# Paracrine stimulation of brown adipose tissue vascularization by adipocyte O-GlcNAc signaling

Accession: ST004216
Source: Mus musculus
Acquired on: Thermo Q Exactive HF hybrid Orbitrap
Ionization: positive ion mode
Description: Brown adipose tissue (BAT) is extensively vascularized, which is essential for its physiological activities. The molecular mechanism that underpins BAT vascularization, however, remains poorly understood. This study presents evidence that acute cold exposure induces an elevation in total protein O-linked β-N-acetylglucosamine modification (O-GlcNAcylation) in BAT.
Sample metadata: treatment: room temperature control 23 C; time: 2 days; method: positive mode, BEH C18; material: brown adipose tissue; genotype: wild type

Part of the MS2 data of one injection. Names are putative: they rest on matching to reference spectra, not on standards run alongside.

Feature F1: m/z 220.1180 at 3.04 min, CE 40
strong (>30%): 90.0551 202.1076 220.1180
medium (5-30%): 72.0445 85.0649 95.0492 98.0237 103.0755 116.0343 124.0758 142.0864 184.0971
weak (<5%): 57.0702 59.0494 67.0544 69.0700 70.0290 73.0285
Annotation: [M+H]+, C9H17NO5, CC(C)(CO)C(O)C(=O)NCCC(=O)O, pantothenic acid [level 2].
Peaks:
57.0702 = C4H9+ (C5H9NO5 lost)
59.0494 = C3H7O+ (C6H11NO4 lost)
67.0544 = C5H7+ (C4H11NO5 lost)
69.0700 = C5H9+ (C4H9NO5 lost)
70.0290 = C3H4NO+ (C6H14O4 lost)
72.0445 = C3H6NO+ (C6H12O4 lost)
73.0285 = C3H5O2+ (C6H13NO3 lost)
85.0649 = C5H9O+ (C4H9NO4 lost)
90.0551 = C3H8NO2+ (C6H10O3 lost)
95.0492 = C6H7O+ (C3H11NO4 lost)
98.0237 = C4H4NO2+ (C5H14O3 lost)
103.0755 = C5H11O2+ (C4H7NO3 lost)
116.0343 = C4H6NO3+ (C5H12O2 lost)
124.0758 = C7H10NO+ (C2H8O4 lost)
142.0864 = C7H12NO2+ (C2H6O3 lost)
184.0971 = C9H14NO3+ (2 H2O lost)
202.1076 = C9H16NO4+ (H2O lost)
220.1180 = C9H18NO5+ (precursor)

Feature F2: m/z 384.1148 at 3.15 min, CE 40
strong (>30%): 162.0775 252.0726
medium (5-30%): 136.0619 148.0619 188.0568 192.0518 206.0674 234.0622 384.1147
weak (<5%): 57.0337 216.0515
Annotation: C14H17N5O8, seen as [M+H]+. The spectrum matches S-N6-succinyladenosine, c12ncn(C3OC(CO)C(O)C3O)c1ncnc2NC(CC(=O)O)C(=O)O (MSI level 2).
Peaks:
136.0619 = C5H6N5+ protonated adenine
148.0619 = C6H6N5+
162.0775 = C7H8N5+
188.0568 = C8H6N5O+ (C6H12O7 lost)
192.0518 = C7H6N5O2+ (C7H12O6 lost)
206.0674 = C8H8N5O2+ (C6H10O6 lost)
252.0726 = C9H10N5O4+ (C5H8O4 lost)
384.1147 = C14H18N5O8+ (precursor)

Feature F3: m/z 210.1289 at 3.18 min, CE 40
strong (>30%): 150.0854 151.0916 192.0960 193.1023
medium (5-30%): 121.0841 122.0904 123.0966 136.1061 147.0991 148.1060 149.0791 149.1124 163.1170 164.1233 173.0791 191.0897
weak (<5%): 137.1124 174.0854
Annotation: No confident match or formula.

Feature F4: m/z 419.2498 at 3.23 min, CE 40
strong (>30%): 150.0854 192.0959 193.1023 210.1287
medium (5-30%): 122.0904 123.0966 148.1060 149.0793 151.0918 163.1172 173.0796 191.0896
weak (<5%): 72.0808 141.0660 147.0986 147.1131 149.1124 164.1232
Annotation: Unassigned.

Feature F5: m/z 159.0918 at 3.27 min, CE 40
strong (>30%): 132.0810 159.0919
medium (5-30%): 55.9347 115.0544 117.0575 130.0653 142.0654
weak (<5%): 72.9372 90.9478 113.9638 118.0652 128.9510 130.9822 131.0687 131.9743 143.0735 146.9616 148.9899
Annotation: C10H11N2+; most likely C10H10N2 as [M+H]+. No structure assigned. Estimated probability 0.81.
Candidates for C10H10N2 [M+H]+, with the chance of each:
0.15 1,2,3,4-tetrahydropyrrolo[2,3-b]indole, c1ccc2c3c([nH]c2c1)NCC3
0.85 something else
Peaks:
115.0544 = C9H7+ (CH4N2 lost)
117.0575 = C8H7N+•
130.0653 = C9H8N+ (CH3N lost)
132.0810 = C9H10N+ (HCN lost)
142.0654 = C10H8N+ (NH3 lost)
159.0919 = C10H11N2+ (precursor)

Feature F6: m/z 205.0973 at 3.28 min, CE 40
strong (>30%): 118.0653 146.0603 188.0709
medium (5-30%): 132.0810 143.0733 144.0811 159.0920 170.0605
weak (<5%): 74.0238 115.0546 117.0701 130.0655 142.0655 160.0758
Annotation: Level 2: Tryptophan | C11H12N2O2 | [M+H]+ | NC(Cc1c[nH]c2ccccc12)C(=O)O Could also be O=C(O)CNCc1c[nH]c2ccccc12.
Peaks:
74.0238 = C2H4NO2+ (C9H9N lost)
115.0546 = C9H7+ (C2H6N2O2 lost)
117.0701 = C9H9+ (C2H4N2O2 lost)
118.0653 = C8H8N+ (C3H5NO2 lost)
130.0655 = C9H8N+ (C2H5NO2 lost)
132.0810 = C9H10N+ (C2H3NO2 lost)
142.0655 = C10H8N+ (CH5NO2 lost)
144.0811 = C10H10N+ (CH3NO2 lost)
146.0603 = C9H8NO+ (C2H5NO lost)
159.0920 = C10H11N2+ (CH2O2 lost)
160.0758 = C10H10NO+ (CH3NO lost)
170.0605 = C11H8NO+ (H2O + NH3 lost)
188.0709 = C11H10NO2+ (NH3 lost)

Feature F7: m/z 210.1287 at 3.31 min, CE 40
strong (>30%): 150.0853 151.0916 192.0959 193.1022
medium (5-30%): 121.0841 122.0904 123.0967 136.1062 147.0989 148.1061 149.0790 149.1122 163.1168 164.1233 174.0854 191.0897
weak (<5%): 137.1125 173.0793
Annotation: No annotation.

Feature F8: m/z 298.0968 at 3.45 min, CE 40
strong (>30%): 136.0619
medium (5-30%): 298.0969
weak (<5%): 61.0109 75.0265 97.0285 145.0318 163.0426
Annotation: [M+H]+, C11H15N5O3S, CSCC1OC(n2cnc3c(N)ncnc32)C(O)C1O, 5'-methylthioadenosine [level 2] Stereochemistry is not determined.
Peaks:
61.0109 = C2H5S+
75.0265 = C3H7S+
97.0285 = C5H5O2+
136.0619 = C5H6N5+ protonated adenine
145.0318 = C6H9O2S+ (C5H7N5O lost)
163.0426 = C6H11O3S+ (C5H5N5 lost)
298.0969 = C11H16N5O3S+ (precursor)

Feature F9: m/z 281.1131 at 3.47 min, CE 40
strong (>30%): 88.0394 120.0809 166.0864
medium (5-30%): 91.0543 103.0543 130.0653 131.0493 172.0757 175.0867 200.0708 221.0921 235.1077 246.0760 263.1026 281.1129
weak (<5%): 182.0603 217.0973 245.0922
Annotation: [M+H]+, C13H16N2O5, NC(CC(=O)O)C(=O)NC(Cc1ccccc1)C(=O)O, Asp-Phe [level 2].
Peaks:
88.0394 = C3H6NO2+ (C10H11NO3 lost)
91.0543 = C7H7+ benzyl/tropylium
103.0543 = C8H7+ (C5H10N2O5 lost)
120.0809 = C8H10N+ phenylalanine immonium
130.0653 = C9H8N+ (C4H9NO5 lost)
131.0493 = C9H7O+ (C4H10N2O4 lost)
166.0864 = C9H12NO2+ (C4H5NO3 lost)
172.0757 = C11H10NO+ (C2H7NO4 lost)
175.0867 = C10H11N2O+ (C3H6O4 lost)
182.0603 = C12H8NO+ (CH9NO4 lost)
200.0708 = C12H10NO2+ (CH7NO3 lost)
217.0973 = C12H13N2O2+ (CH2O2 + H2O lost)
221.0921 = C11H13N2O3+ (C2H4O2 lost)
235.1077 = C12H15N2O3+ (CH2O2 lost)
245.0922 = C13H13N2O3+ (2 H2O lost)
246.0760 = C13H12NO4+ (H2O + NH3 lost)
263.1026 = C13H15N2O4+ (H2O lost)
281.1129 = C13H17N2O5+ (precursor)

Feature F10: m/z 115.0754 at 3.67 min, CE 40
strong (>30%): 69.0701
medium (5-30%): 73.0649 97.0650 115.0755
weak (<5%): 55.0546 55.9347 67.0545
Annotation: C6H11O2+; most likely C6H10O2 as [M+H]+. No structure assigned. Estimated probability 0.96.
Peaks:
55.0546 = C4H7+ (C2H4O2 lost)
69.0701 = C5H9+ (CH2O2 lost)
73.0649 = C4H9O+ (C2H2O lost)
97.0650 = C6H9O+ (H2O lost)
115.0755 = C6H11O2+ (precursor)

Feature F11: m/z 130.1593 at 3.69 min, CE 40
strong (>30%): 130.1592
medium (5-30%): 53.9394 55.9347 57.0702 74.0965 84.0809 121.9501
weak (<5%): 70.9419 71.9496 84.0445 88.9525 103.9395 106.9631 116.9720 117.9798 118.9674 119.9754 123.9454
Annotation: Composition C8H20N+; not identified further. Estimated probability 0.97.
Peaks:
57.0702 = C4H9+ (C4H11N lost)
74.0965 = C4H12N+ (C4H8 lost)
130.1592 = C8H20N+ (precursor)

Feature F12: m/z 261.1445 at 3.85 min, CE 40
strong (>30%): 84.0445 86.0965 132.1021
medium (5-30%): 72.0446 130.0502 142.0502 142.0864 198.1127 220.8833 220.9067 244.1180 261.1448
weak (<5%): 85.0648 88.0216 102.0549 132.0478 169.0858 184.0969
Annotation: Level 2: gamma-Glutamylleucine | C11H20N2O5 | [M+H]+ | CC(C)CC(N=C(O)CCC(N)C(=O)O)C(=O)O Regioisomers cannot be ruled out by MS2.
Peaks:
84.0445 = C4H6NO+ (C7H15NO4 lost)
86.0965 = C5H12N+ (C6H9NO5 lost)
102.0549 = C4H8NO2+ (C7H13NO3 lost)
130.0502 = C5H8NO3+ (C6H13NO2 lost)
132.1021 = C6H14NO2+ (C5H7NO3 lost)
142.0502 = C6H8NO3+ (C5H13NO2 lost)
169.0858 = C9H13O3+ (C2H8N2O2 lost)
198.1127 = C10H16NO3+ (CH5NO2 lost)
244.1180 = C11H18NO5+ (NH3 lost)
261.1448 = C11H21N2O5+ (precursor)

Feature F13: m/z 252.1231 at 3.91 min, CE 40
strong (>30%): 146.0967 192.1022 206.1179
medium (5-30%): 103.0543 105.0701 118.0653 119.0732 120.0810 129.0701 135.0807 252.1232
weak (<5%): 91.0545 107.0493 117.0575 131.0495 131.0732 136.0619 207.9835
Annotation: C13H18NO4+; most likely C13H17NO4 as [M+H]+. No structure assigned. Estimated probability 0.99.
Candidates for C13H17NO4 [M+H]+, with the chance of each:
0.10 COC(=O)C(C)NC(Cc1ccccc1)C(=O)O (in silico)
0.08 1-methyl hydrogen 3-phenyl-2(s),2'(s)-iminodipropionate, COC(=O)C(Cc1ccccc1)NC(C)C(=O)O
0.04 CC(CC(=O)O)NC(Cc1ccccc1)C(=O)O (in silico)
0.78 something else
Peaks:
103.0543 = C8H7+ (C5H11NO4 lost)
105.0701 = C8H9+ (C5H9NO4 lost)
118.0653 = C8H8N+ (C5H10O4 lost)
119.0732 = C8H9N+•
120.0810 = C8H10N+ (C5H8O4 lost)
129.0701 = C10H9+ (C3H9NO4 lost)
135.0807 = C9H11O+ (C4H7NO3 lost)
146.0967 = C10H12N+ (C3H6O4 lost)
192.1022 = C11H14NO2+ (C2H4O2 lost)
206.1179 = C12H16NO2+ (CH2O2 lost)
252.1232 = C13H18NO4+ (precursor)

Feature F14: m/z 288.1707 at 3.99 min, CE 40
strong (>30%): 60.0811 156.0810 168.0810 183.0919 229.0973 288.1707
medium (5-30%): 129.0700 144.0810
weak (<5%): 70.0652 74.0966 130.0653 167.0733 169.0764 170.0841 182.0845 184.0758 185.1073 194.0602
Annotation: Ion formula probably C16H22N3O2+. Estimated probability 0.62.
Peaks:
60.0811 = C3H10N+
129.0700 = C10H9+ (C6H13N3O2 lost)
144.0810 = C10H10N+ (C6H12N2O2 lost)
156.0810 = C11H10N+ (C5H12N2O2 lost)
168.0810 = C12H10N+ (C4H12N2O2 lost)
169.0764 = C11H9N2+ (C5H13NO2 lost)
183.0919 = C12H11N2+ (C4H11NO2 lost)
185.1073 = C12H13N2+ (C4H9NO2 lost)
229.0973 = C13H13N2O2+ (C3H9N lost)
288.1707 = C16H22N3O2+ (precursor)

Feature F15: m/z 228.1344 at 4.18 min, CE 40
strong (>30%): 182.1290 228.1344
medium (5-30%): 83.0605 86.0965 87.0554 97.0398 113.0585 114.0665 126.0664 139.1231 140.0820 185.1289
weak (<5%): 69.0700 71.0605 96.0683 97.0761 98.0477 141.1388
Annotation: C10H18N3O3+; most likely C10H17N3O3 as [M+H]+. No structure assigned. Likely class: Carboxylic acids and derivatives. Estimated probability 0.89.
Peaks:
69.0700 = C5H9+ (C5H9N3O3 lost)
83.0605 = C4H7N2+ (C6H11NO3 lost)
86.0965 = C5H12N+ (C5H6N2O3 lost)
87.0554 = C3H7N2O+ (C7H11NO2 lost)
97.0398 = C4H5N2O+ (C6H13NO2 lost)
114.0665 = C4H8N3O+ (C6H10O2 lost)
126.0664 = C5H8N3O+ (C5H10O2 lost)
139.1231 = C8H15N2+ (C2H3NO3 lost)
140.0820 = C6H10N3O+ (C4H8O2 lost)
141.1388 = C8H17N2+ (C2HNO3 lost)
182.1290 = C9H16N3O+ (CH2O2 lost)
185.1289 = C9H17N2O2+ (HNCO lost)
228.1344 = C10H18N3O3+ (precursor)

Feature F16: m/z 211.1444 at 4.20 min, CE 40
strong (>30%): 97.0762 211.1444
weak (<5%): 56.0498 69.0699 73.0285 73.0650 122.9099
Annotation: Composition C11H19N2O2+; not identified further. Estimated probability 0.99.
Peaks:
73.0285 = C3H5O2+ (C8H14N2 lost)
97.0762 = C5H9N2+ (C6H10O2 lost)
211.1444 = C11H19N2O2+ (precursor)

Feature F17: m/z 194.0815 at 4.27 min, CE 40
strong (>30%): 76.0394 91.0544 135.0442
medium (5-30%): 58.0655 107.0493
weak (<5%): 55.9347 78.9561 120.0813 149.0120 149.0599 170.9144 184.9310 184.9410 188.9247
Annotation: [M+H]+ of C10H11NO3: Phenylacetylglycine, O=C(O)CNC(=O)Cc1ccccc1. Likely class: Carboxylic acids and derivatives. Estimated probability 0.92.
Candidates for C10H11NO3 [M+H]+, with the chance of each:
0.92 Phenylacetylglycine, O=C(O)CNC(=O)Cc1ccccc1
0.08 something else
Peaks:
58.0655 = C3H8N+ (C7H4O3 lost)
76.0394 = C2H6NO2+ (C8H6O lost)
91.0544 = C7H7+ benzyl/tropylium
107.0493 = C7H7O+ (C3H5NO2 lost)
135.0442 = C8H7O2+ (C2H5NO lost)

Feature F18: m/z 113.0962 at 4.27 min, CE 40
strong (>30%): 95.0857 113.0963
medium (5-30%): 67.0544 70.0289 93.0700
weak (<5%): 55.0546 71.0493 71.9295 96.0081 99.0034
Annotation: C7H13O+; most likely C7H12O as [M+H]+. No structure assigned. Estimated probability 0.86.
Candidates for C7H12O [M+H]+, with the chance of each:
0.50 2-methylcyclohexanone, CC1CCCCC1=O
0.50 something else
Peaks:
67.0544 = C5H7+ (C2H6O lost)
95.0857 = C7H11+ (H2O lost)
113.0963 = C7H13O+ (precursor)

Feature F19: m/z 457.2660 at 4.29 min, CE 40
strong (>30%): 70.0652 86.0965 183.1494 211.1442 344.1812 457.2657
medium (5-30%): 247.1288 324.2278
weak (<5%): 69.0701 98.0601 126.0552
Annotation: C21H37N4O7+; most likely C21H36N4O7 as [M+H]+. No structure assigned. Estimated probability 1.00.
Peaks:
70.0652 = C4H8N+
86.0965 = C5H12N+
98.0601 = C5H8NO+
183.1494 = C10H19N2O+
211.1442 = C11H19N2O2+
247.1288 = C10H19N2O5+
324.2278 = C17H30N3O3+ (C4H7NO4 lost)
344.1812 = C15H26N3O6+ (C6H11NO lost)
457.2657 = C21H37N4O7+ (precursor)

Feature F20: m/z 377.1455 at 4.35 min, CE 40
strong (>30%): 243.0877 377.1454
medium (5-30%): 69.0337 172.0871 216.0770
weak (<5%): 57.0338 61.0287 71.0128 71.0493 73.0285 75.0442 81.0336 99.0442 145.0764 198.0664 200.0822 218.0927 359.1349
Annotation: [M+H]+ of Riboflavin (C17H20N4O6); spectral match. Cc1cc2nc3c(=O)[nH]c(=O)nc-3n(CC(O)C(O)C(O)CO)c2cc1C.
Peaks:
57.0338 = C3H5O+
61.0287 = C2H5O2+
69.0337 = C4H5O+
71.0128 = C3H3O2+
71.0493 = C4H7O+
73.0285 = C3H5O2+
75.0442 = C3H7O2+
81.0336 = C5H5O+
99.0442 = C5H7O2+
172.0871 = C10H10N3+
198.0664 = C11H8N3O+ (C6H13NO5 lost)
200.0822 = C11H10N3O+ (C6H11NO5 lost)
216.0770 = C11H10N3O2+ (C6H11NO4 lost)
359.1349 = C17H19N4O5+ (H2O lost)
377.1454 = C17H21N4O6+ (precursor)

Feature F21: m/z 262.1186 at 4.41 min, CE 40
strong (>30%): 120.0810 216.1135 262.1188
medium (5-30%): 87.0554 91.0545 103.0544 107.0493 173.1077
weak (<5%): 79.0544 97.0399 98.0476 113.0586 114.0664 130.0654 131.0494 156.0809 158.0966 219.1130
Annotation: C13H16N3O3+; most likely C13H15N3O3 as [M+H]+. No structure assigned. Estimated probability 0.88.
Peaks:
79.0544 = C6H7+ (C7H9N3O3 lost)
87.0554 = C3H7N2O+ (C10H9NO2 lost)
91.0545 = C7H7+ (C6H9N3O3 lost)
97.0399 = C4H5N2O+ (C9H11NO2 lost)
103.0544 = C8H7+ (C5H9N3O3 lost)
107.0493 = C7H7O+ (C6H9N3O2 lost)
114.0664 = C4H8N3O+ (C9H8O2 lost)
120.0810 = C8H10N+ (C5H6N2O3 lost)
130.0654 = C9H8N+ (C4H8N2O3 lost)
131.0494 = C9H7O+ (C4H9N3O2 lost)
156.0809 = C11H10N+ (C2H6N2O3 lost)
158.0966 = C11H12N+ (C2H4N2O3 lost)
173.1077 = C11H13N2+ (C2H3NO3 lost)
216.1135 = C12H14N3O+ (CH2O2 lost)
219.1130 = C12H15N2O2+ (HNCO lost)
262.1188 = C13H16N3O3+ (precursor)

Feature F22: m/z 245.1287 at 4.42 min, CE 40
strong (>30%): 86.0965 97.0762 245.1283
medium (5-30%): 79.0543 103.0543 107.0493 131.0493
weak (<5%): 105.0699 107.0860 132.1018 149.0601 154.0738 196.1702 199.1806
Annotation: Composition C14H17N2O2+; not identified further. Estimated probability 1.00.
Peaks:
79.0543 = C6H7+ (C8H10N2O2 lost)
86.0965 = C5H12N+ (C9H5NO2 lost)
97.0762 = C5H9N2+ (C9H8O2 lost)
103.0543 = C8H7+ (C6H10N2O2 lost)
107.0493 = C7H7O+ (C7H10N2O lost)
131.0493 = C9H7O+ (C5H10N2O lost)
245.1283 = C14H17N2O2+ (precursor)

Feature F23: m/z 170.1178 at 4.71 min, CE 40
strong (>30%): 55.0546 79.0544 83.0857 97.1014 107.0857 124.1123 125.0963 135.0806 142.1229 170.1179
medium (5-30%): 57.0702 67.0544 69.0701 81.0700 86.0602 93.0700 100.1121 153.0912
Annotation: Composition C9H16NO2+; not identified further. Estimated probability 1.00.
Peaks:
55.0546 = C4H7+ (C5H9NO2 lost)
57.0702 = C4H9+ (C5H7NO2 lost)
67.0544 = C5H7+ (C4H9NO2 lost)
69.0701 = C5H9+ (C4H7NO2 lost)
79.0544 = C6H7+ (C3H9NO2 lost)
81.0700 = C6H9+ (C3H7NO2 lost)
83.0857 = C6H11+ (C3H5NO2 lost)
86.0602 = C4H8NO+ (C5H8O lost)
93.0700 = C7H9+ (C2H7NO2 lost)
97.1014 = C7H13+ (C2H3NO2 lost)
100.1121 = C6H14N+ (C3H2O2 lost)
107.0857 = C8H11+ (CH5NO2 lost)
124.1123 = C8H14N+ (CH2O2 lost)
125.0963 = C8H13O+ (CH3NO lost)
135.0806 = C9H11O+ (H2O + NH3 lost)
142.1229 = C8H16NO+ (CO lost)
153.0912 = C9H13O2+ (NH3 lost)
170.1179 = C9H16NO2+ (precursor)

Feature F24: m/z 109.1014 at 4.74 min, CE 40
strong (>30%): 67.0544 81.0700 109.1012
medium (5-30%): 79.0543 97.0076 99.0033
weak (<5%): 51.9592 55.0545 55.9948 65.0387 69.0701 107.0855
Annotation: Composition C8H13+; not identified further. Estimated probability 1.00.
Peaks:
67.0544 = C5H7+ (C3H6 lost)
69.0701 = C5H9+ (C3H4 lost)
79.0543 = C6H7+ (C2H6 lost)
81.0700 = C6H9+ (C2H4 lost)
109.1012 = C8H13+ (precursor)

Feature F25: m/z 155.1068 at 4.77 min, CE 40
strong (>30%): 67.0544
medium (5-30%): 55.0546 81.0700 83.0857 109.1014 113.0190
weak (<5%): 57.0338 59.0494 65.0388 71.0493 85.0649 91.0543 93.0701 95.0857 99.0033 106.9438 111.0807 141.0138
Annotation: C9H15O2+; most likely C9H14O2 as [M+H]+. No structure assigned. Estimated probability 0.82.
Peaks:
55.0546 = C4H7+ (C5H8O2 lost)
59.0494 = C3H7O+ (C6H8O lost)
67.0544 = C5H7+ (C4H8O2 lost)
81.0700 = C6H9+ (C3H6O2 lost)
83.0857 = C6H11+ (C3H4O2 lost)
91.0543 = C7H7+ (C2H8O2 lost)
109.1014 = C8H13+ (CH2O2 lost)

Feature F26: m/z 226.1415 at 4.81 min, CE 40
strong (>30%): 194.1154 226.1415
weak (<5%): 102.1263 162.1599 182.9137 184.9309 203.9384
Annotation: No confident match or formula.

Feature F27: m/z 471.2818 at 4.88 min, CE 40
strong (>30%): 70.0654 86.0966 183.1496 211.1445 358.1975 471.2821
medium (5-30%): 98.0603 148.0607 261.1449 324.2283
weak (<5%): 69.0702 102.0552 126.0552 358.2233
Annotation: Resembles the [M+H]+ spectrum of diprotin A (CCC(C)C(N)C(=O)N1CCCC1C(=O)NC(C(=O)O)C(C)CC, m/z 342.2387); the precursor differs by +C5H7NO3. So [M+H]+ of C22H38N4O7. Suggests a glutamyl residue added.
Peaks:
69.0702 = C5H9+
70.0654 = C4H8N+
86.0966 = C5H12N+
98.0603 = C5H8NO+
126.0552 = C6H8NO2+
183.1496 = C10H19N2O+
211.1445 = C11H19N2O2+
261.1449 = C11H21N2O5+
358.1975 = C16H28N3O6+ (C6H11NO lost)
471.2821 = C22H39N4O7+ (precursor)

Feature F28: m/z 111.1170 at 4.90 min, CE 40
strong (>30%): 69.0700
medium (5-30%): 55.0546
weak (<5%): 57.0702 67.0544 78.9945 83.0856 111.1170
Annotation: Composition C8H15+; not identified further. Estimated probability 1.00.
Peaks:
55.0546 = C4H7+ (C4H8 lost)
69.0700 = C5H9+ (C3H6 lost)
111.1170 = C8H15+ (precursor)

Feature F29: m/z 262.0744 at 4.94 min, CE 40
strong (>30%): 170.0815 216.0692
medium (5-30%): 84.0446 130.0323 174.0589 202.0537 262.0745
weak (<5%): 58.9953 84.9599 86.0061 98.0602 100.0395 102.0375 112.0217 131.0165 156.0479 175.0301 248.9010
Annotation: Ion formula probably C10H16NO5S+. Estimated probability 0.75.
Peaks:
84.0446 = C4H6NO+ (C6H10O4S lost)
86.0061 = C3H4NS+ (C7H12O5 lost)
130.0323 = C5H8NOS+ (C5H8O4 lost)
170.0815 = C8H12NO3+ (C2H4O2S lost)
174.0589 = C7H12NO2S+ (C3H4O3 lost)
202.0537 = C8H12NO3S+ (C2H4O2 lost)
216.0692 = C9H14NO3S+ (CH2O2 lost)
262.0745 = C10H16NO5S+ (precursor)
